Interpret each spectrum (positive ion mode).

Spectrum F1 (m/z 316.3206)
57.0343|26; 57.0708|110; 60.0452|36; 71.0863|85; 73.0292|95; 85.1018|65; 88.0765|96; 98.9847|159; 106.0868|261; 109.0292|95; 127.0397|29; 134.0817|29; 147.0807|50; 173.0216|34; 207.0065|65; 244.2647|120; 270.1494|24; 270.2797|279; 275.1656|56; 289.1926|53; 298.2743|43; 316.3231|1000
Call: Composition C19H42NO2+; not identified further. RT 755 s.
Peaks:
- 57.0343 C3H5O+
- 57.0708 C4H9+
- 71.0863 C5H11+
- 73.0292 C3H5O2+
- 85.1018 C6H13+
- 244.2647 C15H34NO+ (C4H8O lost)
- 270.2797 C17H36NO+ (C2H6O lost)
- 316.3231 precursor

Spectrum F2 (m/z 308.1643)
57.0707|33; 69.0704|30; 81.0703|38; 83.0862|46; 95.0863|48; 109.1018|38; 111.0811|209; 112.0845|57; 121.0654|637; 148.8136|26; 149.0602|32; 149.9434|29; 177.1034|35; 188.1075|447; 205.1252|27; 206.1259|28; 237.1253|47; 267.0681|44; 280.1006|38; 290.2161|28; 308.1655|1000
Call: Composition C20H22NO2+; not identified further. RT 756 s.
Peaks:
- 57.0707 C4H9+
- 69.0704 C5H9+
- 81.0703 C6H9+
- 83.0862 C6H11+
- 95.0863 C7H11+
- 109.1018 C8H13+
- 111.0811 C7H11O+
- 121.0654 C8H9O+
- 149.0602 C9H9O2+
- 188.1075 C12H14NO+
- 308.1655 precursor

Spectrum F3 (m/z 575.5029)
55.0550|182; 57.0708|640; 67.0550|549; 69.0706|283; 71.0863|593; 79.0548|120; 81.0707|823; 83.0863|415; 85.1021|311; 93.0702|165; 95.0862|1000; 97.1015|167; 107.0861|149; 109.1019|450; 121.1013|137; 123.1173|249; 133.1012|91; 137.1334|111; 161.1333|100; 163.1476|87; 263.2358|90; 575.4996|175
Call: C37H67O4+; most likely C37H68O5 as [M+H-H2O]+. No structure assigned. Class: Glycerolipids. RT 759 s.
Peaks:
- 55.0550 C4H7+
- 57.0708 C4H9+
- 67.0550 C5H7+
- 69.0706 C5H9+
- 71.0863 C5H11+
- 79.0548 C6H7+
- 81.0707 C6H9+
- 83.0863 C6H11+
- 85.1021 C6H13+
- 93.0702 C7H9+
- 95.0862 C7H11+
- 97.1015 C7H13+
- 107.0861 C8H11+
- 109.1019 C8H13+
- 121.1013 C9H13+
- 123.1173 C9H15+
- 133.1012 C10H13+
- 137.1334 C10H17+
- 161.1333 C12H17+
- 575.4996 precursor

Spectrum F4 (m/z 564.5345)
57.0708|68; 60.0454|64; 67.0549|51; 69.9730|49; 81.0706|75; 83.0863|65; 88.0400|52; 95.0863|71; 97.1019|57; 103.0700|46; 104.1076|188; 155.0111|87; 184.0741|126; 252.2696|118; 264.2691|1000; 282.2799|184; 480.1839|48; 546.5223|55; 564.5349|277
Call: Head-group and chain ions give ceramide: Cer 18:1;O2/18:1, C36H69NO3, [M+H]+. Double-bond positions are not determined. RT 759 s.
Peaks:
- 57.0708 C4H9+
- 60.0454 C2H6NO+
- 67.0549 C5H7+
- 81.0706 C6H9+
- 83.0863 C6H11+
- 88.0400 C3H6NO2+
- 95.0863 C7H11+
- 97.1019 C7H13+
- 252.2696 C17H34N+
- 264.2691 C18H34N+
- 282.2799 C18H36NO+
- 564.5349 precursor

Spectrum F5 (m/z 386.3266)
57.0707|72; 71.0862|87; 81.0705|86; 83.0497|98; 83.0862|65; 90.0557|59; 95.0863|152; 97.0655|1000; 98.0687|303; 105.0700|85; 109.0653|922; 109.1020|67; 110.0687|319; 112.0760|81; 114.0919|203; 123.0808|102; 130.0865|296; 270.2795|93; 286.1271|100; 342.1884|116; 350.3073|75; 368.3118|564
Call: Composition C22H44NO4+; not identified further. RT 759 s.
Peaks:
- 57.0707 C4H9+
- 71.0862 C5H11+
- 81.0705 C6H9+
- 83.0497 C5H7O+
- 83.0862 C6H11+
- 90.0557 C3H8NO2+
- 95.0863 C7H11+
- 97.0655 C6H9O+
- 105.0700 C8H9+
- 109.0653 C7H9O+
- 109.1020 C8H13+
- 114.0919 C6H12NO+
- 123.0808 C8H11O+
- 130.0865 C6H12NO2+
- 270.2795 C17H36NO+
- 350.3073 C22H40NO2+ (2 H2O lost)

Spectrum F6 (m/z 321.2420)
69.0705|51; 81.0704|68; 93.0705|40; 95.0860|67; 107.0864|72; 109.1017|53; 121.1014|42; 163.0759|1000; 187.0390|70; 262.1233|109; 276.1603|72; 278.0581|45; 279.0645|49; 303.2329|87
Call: Composition C20H33O3+; not identified further. RT 760 s.
Peaks:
- 69.0705 C5H9+
- 81.0704 C6H9+
- 93.0705 C7H9+
- 95.0860 C7H11+
- 107.0864 C8H11+
- 109.1017 C8H13+
- 121.1014 C9H13+
- 163.0759 C10H11O2+
- 303.2329 C20H31O2+ (H2O lost)

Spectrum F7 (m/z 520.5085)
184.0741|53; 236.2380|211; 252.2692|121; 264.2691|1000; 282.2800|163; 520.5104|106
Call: Composition C34H66NO2+; not identified further. Class: Sphingolipids. RT 761 s.
Peaks:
- 236.2380 C16H30N+
- 252.2692 C17H34N+
- 264.2691 C18H34N+
- 282.2800 C18H36NO+
- 520.5104 precursor

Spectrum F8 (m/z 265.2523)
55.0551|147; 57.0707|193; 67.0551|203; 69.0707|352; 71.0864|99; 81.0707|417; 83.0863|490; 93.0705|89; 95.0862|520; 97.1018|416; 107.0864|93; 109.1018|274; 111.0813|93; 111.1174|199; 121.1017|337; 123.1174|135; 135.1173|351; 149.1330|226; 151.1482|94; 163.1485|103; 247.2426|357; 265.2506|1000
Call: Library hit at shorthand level: FA 18:1 | C18H34O2 | [M+H-H2O]+. RT 761 s.
Peaks:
- 55.0551 C4H7+
- 57.0707 C4H9+
- 67.0551 C5H7+
- 69.0707 C5H9+
- 71.0864 C5H11+
- 81.0707 C6H9+
- 83.0863 C6H11+
- 93.0705 C7H9+
- 95.0862 C7H11+
- 97.1018 C7H13+
- 107.0864 C8H11+
- 109.1018 C8H13+
- 111.0813 C7H11O+
- 111.1174 C8H15+
- 121.1017 C9H13+
- 123.1174 C9H15+
- 135.1173 C10H15+
- 149.1330 C11H17+
- 151.1482 C11H19+
- 163.1485 C12H19+
- 247.2426 C18H31+ (H2O lost)

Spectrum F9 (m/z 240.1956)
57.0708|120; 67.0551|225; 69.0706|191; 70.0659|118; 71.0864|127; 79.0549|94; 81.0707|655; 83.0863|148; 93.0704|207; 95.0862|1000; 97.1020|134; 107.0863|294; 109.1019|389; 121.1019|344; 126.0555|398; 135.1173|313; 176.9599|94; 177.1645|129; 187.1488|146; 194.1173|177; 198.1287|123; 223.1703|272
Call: Composition C14H26NO2+; not identified further. RT 762 s.
Peaks:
- 57.0708 C4H9+
- 67.0551 C5H7+
- 69.0706 C5H9+
- 71.0864 C5H11+
- 79.0549 C6H7+
- 81.0707 C6H9+
- 83.0863 C6H11+
- 93.0704 C7H9+
- 95.0862 C7H11+
- 97.1020 C7H13+
- 107.0863 C8H11+
- 109.1019 C8H13+
- 121.1019 C9H13+
- 135.1173 C10H15+
- 177.1645 C13H21+ (CH5NO2 lost)
- 187.1488 C14H19+ (2 H2O + NH3 lost)
- 223.1703 C14H23O2+ (NH3 lost)

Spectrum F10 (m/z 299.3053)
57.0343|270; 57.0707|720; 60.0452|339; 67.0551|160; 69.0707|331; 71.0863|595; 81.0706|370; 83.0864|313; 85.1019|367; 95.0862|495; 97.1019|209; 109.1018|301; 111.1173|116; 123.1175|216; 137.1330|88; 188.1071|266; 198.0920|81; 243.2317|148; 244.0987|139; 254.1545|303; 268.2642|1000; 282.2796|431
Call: C18H39N2O+; most likely C18H38N2O as [M+H]+. No structure assigned. RT 762 s.
Peaks:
- 57.0343 C3H5O+
- 57.0707 C4H9+
- 60.0452 C2H6NO+
- 67.0551 C5H7+
- 69.0707 C5H9+
- 71.0863 C5H11+
- 81.0706 C6H9+
- 83.0864 C6H11+
- 85.1019 C6H13+
- 95.0862 C7H11+
- 97.1019 C7H13+
- 109.1018 C8H13+
- 111.1173 C8H15+
- 123.1175 C9H15+
- 137.1330 C10H17+
- 268.2642 C17H34NO+ (CH5N lost)
- 282.2796 C18H36NO+ (NH3 lost)

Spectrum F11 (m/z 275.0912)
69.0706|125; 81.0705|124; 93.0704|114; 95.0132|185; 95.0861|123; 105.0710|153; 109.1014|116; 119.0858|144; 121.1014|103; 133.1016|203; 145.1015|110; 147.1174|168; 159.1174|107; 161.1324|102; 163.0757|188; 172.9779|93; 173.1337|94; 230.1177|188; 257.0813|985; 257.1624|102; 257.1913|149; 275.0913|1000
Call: Best ion formula, uncertain: C15H15O5+. RT 763 s.
Peaks:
- 69.0706 C5H9+
- 81.0705 C6H9+
- 93.0704 C7H9+
- 95.0132 C5H3O2+
- 95.0861 C7H11+
- 105.0710 C8H9+
- 119.0858 C9H11+
- 145.1015 C11H13+
- 159.1174 C12H15+
- 163.0757 C10H11O2+
- 257.0813 C15H13O4+ (H2O lost)
- 275.0913 precursor

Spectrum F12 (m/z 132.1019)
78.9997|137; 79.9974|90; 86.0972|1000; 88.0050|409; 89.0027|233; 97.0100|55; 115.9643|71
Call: C6H14NO2+; most likely C6H13NO2 as [M+H]+. No structure assigned. RT 764 s.
Peaks:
- 86.0972 C5H12N+ (CH2O2 lost)
Candidates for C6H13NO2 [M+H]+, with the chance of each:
- 13% Leucine, CC(C)CC(N)C(=O)O
- 6% Isoleucine, CCC(C)C(N)C(=O)O
- 4% Norleucine, CCCCC(N)C(=O)O
- 77% none of these

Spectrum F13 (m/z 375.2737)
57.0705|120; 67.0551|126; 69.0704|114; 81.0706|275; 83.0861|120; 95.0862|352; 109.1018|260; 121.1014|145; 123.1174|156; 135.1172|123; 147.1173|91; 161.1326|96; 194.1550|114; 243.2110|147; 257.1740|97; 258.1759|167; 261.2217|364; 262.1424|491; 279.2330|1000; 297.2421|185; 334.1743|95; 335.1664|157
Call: C20H39O6+; most likely C20H38O6 as [M+H]+. No structure assigned. RT 764 s.
Peaks:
- 57.0705 C4H9+
- 67.0551 C5H7+
- 69.0704 C5H9+
- 81.0706 C6H9+
- 83.0861 C6H11+
- 95.0862 C7H11+
- 109.1018 C8H13+
- 121.1014 C9H13+
- 123.1174 C9H15+
- 135.1172 C10H15+
- 147.1173 C11H15+
- 161.1326 C12H17+
- 243.2110 C18H27+
- 261.2217 C18H29O+
- 279.2330 C18H31O2+ (C2H8O4 lost)

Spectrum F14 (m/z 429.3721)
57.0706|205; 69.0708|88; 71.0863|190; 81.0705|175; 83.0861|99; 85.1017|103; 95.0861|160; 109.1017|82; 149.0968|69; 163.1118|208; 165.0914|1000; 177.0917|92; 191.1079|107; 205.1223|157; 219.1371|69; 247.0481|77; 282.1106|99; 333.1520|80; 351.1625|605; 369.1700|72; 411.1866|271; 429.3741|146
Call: Composition C29H49O2+; not identified further. RT 764 s.
Peaks:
- 57.0706 C4H9+
- 69.0708 C5H9+
- 71.0863 C5H11+
- 81.0705 C6H9+
- 83.0861 C6H11+
- 85.1017 C6H13+
- 95.0861 C7H11+
- 109.1017 C8H13+
- 149.0968 C10H13O+
- 163.1118 C11H15O+
- 165.0914 C10H13O2+
- 177.0917 C11H13O2+
- 191.1079 C12H15O2+
- 205.1223 C13H17O2+
- 429.3741 precursor

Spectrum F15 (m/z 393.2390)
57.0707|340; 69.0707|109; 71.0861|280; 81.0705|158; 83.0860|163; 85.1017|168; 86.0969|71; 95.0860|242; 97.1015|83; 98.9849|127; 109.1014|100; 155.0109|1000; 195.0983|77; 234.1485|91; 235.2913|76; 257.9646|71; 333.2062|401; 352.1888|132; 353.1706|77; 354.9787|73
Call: Composition C19H38O6P+; not identified further. RT 765 s.
Peaks:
- 57.0707 C4H9+
- 69.0707 C5H9+
- 71.0861 C5H11+
- 81.0705 C6H9+
- 83.0860 C6H11+
- 85.1017 C6H13+
- 95.0860 C7H11+
- 97.1015 C7H13+
- 98.9849 H4O4P+
- 109.1014 C8H13+
- 155.0109 C3H8O5P+
Candidates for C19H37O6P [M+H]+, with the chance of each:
- 30% CPA(16:0/0:0), CCCCCCCCCCCCCCCC(=O)OCC1COP(=O)(O)O1
- 70% none of these

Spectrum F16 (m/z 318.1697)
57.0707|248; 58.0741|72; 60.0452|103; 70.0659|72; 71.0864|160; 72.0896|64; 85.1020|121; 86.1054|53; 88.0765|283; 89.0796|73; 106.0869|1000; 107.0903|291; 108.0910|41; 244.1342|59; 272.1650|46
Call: Composition C18H24NO4+; not identified further. RT 766 s.
Peaks:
- 57.0707 C4H9+
- 60.0452 C2H6NO+
- 70.0659 C4H8N+
- 71.0864 C5H11+
- 85.1020 C6H13+
- 88.0765 C4H10NO+
- 106.0869 C4H12NO2+
- 244.1342 C15H18NO2+ (C3H6O2 lost)
- 272.1650 C17H22NO2+ (CH2O2 lost)

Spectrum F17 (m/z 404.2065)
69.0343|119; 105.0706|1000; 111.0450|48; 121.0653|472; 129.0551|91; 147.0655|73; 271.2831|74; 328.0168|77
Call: C22H30NO6+; most likely C22H26O6 as [M+NH4]+. No structure assigned. RT 766 s.
Peaks:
- 69.0343 C4H5O+
- 105.0706 C8H9+
- 111.0450 C6H7O2+
- 121.0653 C8H9O+
- 129.0551 C6H9O3+
- 147.0655 C6H11O4+
Candidates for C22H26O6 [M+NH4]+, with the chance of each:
- 47% Cc1ccc(C2OC3COC(c4ccc(C)cc4)OC3C(C(O)CO)O2)cc1
- 9% Cc1ccc(C2OCC(C(O)C(O)C3COC(c4ccc(C)cc4)O3)O2)cc1
- 4% Cc1ccccc1C1OC2COC(c3ccccc3C)OC2C(C(O)CO)O1
- 3% Cc1ccc(C2OCC(C3OC(c4ccc(C)cc4)OC3C(O)CO)O2)cc1
- 37% none of these

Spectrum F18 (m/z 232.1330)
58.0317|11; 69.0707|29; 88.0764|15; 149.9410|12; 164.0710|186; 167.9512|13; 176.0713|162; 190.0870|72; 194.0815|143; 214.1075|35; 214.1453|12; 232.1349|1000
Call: Composition C14H18NO2+; not identified further. RT 766 s.
Peaks:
- 69.0707 C5H9+
- 88.0764 C4H10NO+
- 164.0710 C9H10NO2+ (C5H8 lost)
- 176.0713 C10H10NO2+ (C4H8 lost)
- 190.0870 C11H12NO2+ (C3H6 lost)
- 232.1349 precursor

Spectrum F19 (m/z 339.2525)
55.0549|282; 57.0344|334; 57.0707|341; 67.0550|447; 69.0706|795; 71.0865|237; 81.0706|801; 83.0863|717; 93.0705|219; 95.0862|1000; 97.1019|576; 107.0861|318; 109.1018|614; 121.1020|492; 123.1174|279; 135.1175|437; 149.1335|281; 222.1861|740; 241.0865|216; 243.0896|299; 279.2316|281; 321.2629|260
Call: Composition C20H35O4+; not identified further. RT 767 s.
Peaks:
- 55.0549 C4H7+
- 57.0344 C3H5O+
- 57.0707 C4H9+
- 67.0550 C5H7+
- 69.0706 C5H9+
- 71.0865 C5H11+
- 81.0706 C6H9+
- 83.0863 C6H11+
- 93.0705 C7H9+
- 95.0862 C7H11+
- 97.1019 C7H13+
- 107.0861 C8H11+
- 109.1018 C8H13+
- 121.1020 C9H13+
- 123.1174 C9H15+
- 135.1175 C10H15+
- 149.1335 C11H17+

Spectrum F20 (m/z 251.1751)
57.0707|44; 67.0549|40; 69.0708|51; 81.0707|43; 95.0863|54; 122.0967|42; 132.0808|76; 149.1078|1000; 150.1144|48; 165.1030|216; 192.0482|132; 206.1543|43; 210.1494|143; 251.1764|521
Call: Composition C14H23N2O2+; not identified further. RT 767 s.
Peaks:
- 57.0707 C4H9+
- 67.0549 C5H7+
- 69.0708 C5H9+
- 81.0707 C6H9+
- 95.0863 C7H11+
- 122.0967 C8H12N+
- 132.0808 C9H10N+
- 149.1078 C9H13N2+
- 165.1030 C9H13N2O+ (C5H10O lost)
- 206.1543 C13H20NO+ (CH3NO lost)
- 210.1494 C12H20NO2+ (C2H3N lost)
- 251.1764 precursor

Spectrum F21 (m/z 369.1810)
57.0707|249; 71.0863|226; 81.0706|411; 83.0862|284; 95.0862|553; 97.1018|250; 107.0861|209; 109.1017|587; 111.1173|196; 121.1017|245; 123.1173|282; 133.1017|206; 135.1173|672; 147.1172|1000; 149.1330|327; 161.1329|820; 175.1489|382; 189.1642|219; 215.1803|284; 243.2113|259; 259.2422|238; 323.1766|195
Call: Level 4: C21H24N2O4 | [M+H]+. RT 768 s.
Peaks:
- 57.0707 C4H9+
- 71.0863 C5H11+
- 81.0706 C6H9+
- 83.0862 C6H11+
- 95.0862 C7H11+
- 97.1018 C7H13+
- 107.0861 C8H11+
- 109.1017 C8H13+
- 111.1173 C8H15+
- 121.1017 C9H13+
- 123.1173 C9H15+
- 133.1017 C10H13+
- 135.1173 C10H15+
- 147.1172 C11H15+
- 149.1330 C11H17+
- 161.1329 C12H17+
- 175.1489 C13H19+
- 189.1642 C14H21+
- 323.1766 C20H23N2O2+ (CH2O2 lost)

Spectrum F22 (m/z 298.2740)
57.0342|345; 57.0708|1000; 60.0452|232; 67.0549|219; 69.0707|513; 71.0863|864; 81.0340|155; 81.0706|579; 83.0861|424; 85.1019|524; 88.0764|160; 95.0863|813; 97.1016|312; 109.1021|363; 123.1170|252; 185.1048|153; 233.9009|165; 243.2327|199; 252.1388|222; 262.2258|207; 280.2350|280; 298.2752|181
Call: Composition C18H36NO2+; not identified further. RT 769 s.
Peaks:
- 57.0342 C3H5O+
- 57.0708 C4H9+
- 60.0452 C2H6NO+
- 67.0549 C5H7+
- 69.0707 C5H9+
- 71.0863 C5H11+
- 81.0340 C5H5O+
- 81.0706 C6H9+
- 83.0861 C6H11+
- 85.1019 C6H13+
- 88.0764 C4H10NO+
- 95.0863 C7H11+
- 97.1016 C7H13+
- 109.1021 C8H13+
- 123.1170 C9H15+
- 243.2327 C15H31O2+ (C3H5N lost)
- 298.2752 precursor

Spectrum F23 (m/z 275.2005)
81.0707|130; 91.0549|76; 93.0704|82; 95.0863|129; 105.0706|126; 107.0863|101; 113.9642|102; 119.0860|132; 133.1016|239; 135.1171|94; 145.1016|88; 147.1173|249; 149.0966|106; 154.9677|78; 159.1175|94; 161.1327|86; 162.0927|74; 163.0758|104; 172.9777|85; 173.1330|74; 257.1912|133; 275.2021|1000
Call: Composition C18H27O2+; not identified further. RT 769 s.
Peaks:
- 81.0707 C6H9+
- 91.0549 C7H7+
- 93.0704 C7H9+
- 95.0863 C7H11+
- 105.0706 C8H9+
- 107.0863 C8H11+
- 119.0860 C9H11+
- 133.1016 C10H13+
- 135.1171 C10H15+
- 145.1016 C11H13+
- 147.1173 C11H15+
- 149.0966 C10H13O+
- 159.1175 C12H15+
- 161.1327 C12H17+
- 163.0758 C10H11O2+
- 173.1330 C13H17+
- 257.1912 C18H25O+ (H2O lost)
- 275.2021 precursor

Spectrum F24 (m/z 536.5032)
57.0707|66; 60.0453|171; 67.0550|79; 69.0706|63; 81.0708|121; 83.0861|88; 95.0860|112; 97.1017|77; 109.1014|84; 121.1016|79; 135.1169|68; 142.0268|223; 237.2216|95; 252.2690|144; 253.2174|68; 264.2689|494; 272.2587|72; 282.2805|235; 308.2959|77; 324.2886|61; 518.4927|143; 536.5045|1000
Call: Fragments are those of a ceramide. Mass fits Cer 18:1;O2/16:1, C34H65NO3, as [M+H]+. Double-bond positions are not determined. RT 769 s.
Peaks:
- 57.0707 C4H9+
- 60.0453 C2H6NO+
- 67.0550 C5H7+
- 69.0706 C5H9+
- 81.0708 C6H9+
- 83.0861 C6H11+
- 95.0860 C7H11+
- 97.1017 C7H13+
- 109.1014 C8H13+
- 121.1016 C9H13+
- 135.1169 C10H15+
- 237.2216 C16H29O+
- 252.2690 C17H34N+
- 253.2174 C16H29O2+
- 264.2689 C18H34N+
- 272.2587 C16H34NO2+
- 282.2805 C18H36NO+
- 308.2959 C20H38NO+
- 536.5045 precursor

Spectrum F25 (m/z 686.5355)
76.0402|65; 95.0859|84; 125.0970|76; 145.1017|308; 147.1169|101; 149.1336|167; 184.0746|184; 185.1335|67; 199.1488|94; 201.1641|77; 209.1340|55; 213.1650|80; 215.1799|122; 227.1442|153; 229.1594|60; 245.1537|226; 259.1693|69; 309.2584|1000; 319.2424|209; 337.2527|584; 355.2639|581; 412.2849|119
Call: Composition C42H72NO6+; not identified further. RT 769 s.
Peaks:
- 76.0402 C2H6NO2+
- 95.0859 C7H11+
- 125.0970 C8H13O+
- 145.1017 C11H13+
- 147.1169 C11H15+
- 149.1336 C11H17+
- 184.0746 C9H12O4+•
- 185.1335 C14H17+
- 199.1488 C15H19+
- 201.1641 C15H21+
- 209.1340 C16H17+
- 213.1650 C16H21+
- 215.1799 C16H23+
- 227.1442 C16H19O+
- 229.1594 C16H21O+
- 245.1537 C16H21O2+
- 309.2584 C23H33+
- 319.2424 C24H31+
- 355.2639 C24H35O2+
- 412.2849 C23H40O6+•

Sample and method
Source given for the study: cereal vinegar sediment (food)
MS platform: Q Exactive HF-X
Method: positive mode, HSS T3, Q Exactive HF-X
Extract: 80% methanol
Material: cereal vinegar sediment
Study: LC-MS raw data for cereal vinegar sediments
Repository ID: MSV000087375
